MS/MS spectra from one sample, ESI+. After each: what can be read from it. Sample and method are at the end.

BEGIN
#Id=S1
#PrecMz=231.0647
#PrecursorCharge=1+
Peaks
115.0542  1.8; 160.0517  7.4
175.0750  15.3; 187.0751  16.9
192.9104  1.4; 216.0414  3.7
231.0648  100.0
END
Likely formula C13H10O4 ([M+H]+, ion C13H11O4+). tR 197 s.
Annotated peaks: 115.0542 C9H7+ | 160.0517 C10H8O2+• | 175.0750 C11H11O2+ loss of C2O2 | 187.0751 C12H11O2+ loss of CO2 | 216.0414 C12H8O4+• | 231.0648 C13H11O4+ precursor
Possible structures for C13H10O4 [M+H]+ (probability): 10% 7-methoxy-3-methylfuro[3,2-c]chromen-4-one, COc1ccc2c(c1)oc(=O)c1c(C)coc12 | 5% 4-methoxy-3-methylfuro[3,2-g]chromen-7-one, COc1c2ccc(=O)oc2cc2occ(C)c12 | 3% COc1cc2c(C)cc(=O)oc2c2ccoc12 (in silico) | 82% none of these

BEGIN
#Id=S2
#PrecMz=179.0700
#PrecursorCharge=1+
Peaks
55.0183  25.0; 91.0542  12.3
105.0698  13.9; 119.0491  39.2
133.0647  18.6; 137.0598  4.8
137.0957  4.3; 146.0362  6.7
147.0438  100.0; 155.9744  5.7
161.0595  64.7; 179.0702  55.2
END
[M+H]+, C10H10O3, COc1cc(C=CC=O)ccc1O, Coniferyl aldehyde [level 2] Regioisomers cannot be ruled out by MS2. tR 187 s.
Annotated peaks: 55.0183 C3H3O+ | 91.0542 C7H7+ benzyl/tropylium | 105.0698 C8H9+ loss of C2H2O3 | 119.0491 C8H7O+ loss of C2H4O2 | 133.0647 C9H9O+ loss of CH2O2 | 137.0598 C8H9O2+ loss of C2H2O | 147.0438 C9H7O2+ coumaroyl acylium | 161.0595 C10H9O2+ loss of H2O | 179.0702 C10H11O3+ precursor

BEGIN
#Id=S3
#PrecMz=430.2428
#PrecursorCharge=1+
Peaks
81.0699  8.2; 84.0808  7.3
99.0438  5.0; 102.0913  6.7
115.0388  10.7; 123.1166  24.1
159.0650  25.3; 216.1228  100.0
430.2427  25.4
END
Composition C21H36NO8+; not identified further. Likely class: Carboxylic acids and derivatives. tR 188 s.
Annotated peaks: 81.0699 C6H9+ | 84.0808 C5H10N+ | 99.0438 C5H7O2+ | 102.0913 C5H12NO+ | 115.0388 C5H7O3+ | 123.1166 C9H15+ | 159.0650 C7H11O4+ | 216.1228 C10H18NO4+ | 430.2427 C21H36NO8+ precursor

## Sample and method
Source given for the study: environmental samples
Acquired on: Q Exactive
Preparation in this study: Extraction in 7:3 MeOH:water (bulk) or 9:1 ethanol:water (swabs), Oasis HLB SPE, Vanquish UHPLC Kinetex C18, Q Exactive positive-mode DDA.
Study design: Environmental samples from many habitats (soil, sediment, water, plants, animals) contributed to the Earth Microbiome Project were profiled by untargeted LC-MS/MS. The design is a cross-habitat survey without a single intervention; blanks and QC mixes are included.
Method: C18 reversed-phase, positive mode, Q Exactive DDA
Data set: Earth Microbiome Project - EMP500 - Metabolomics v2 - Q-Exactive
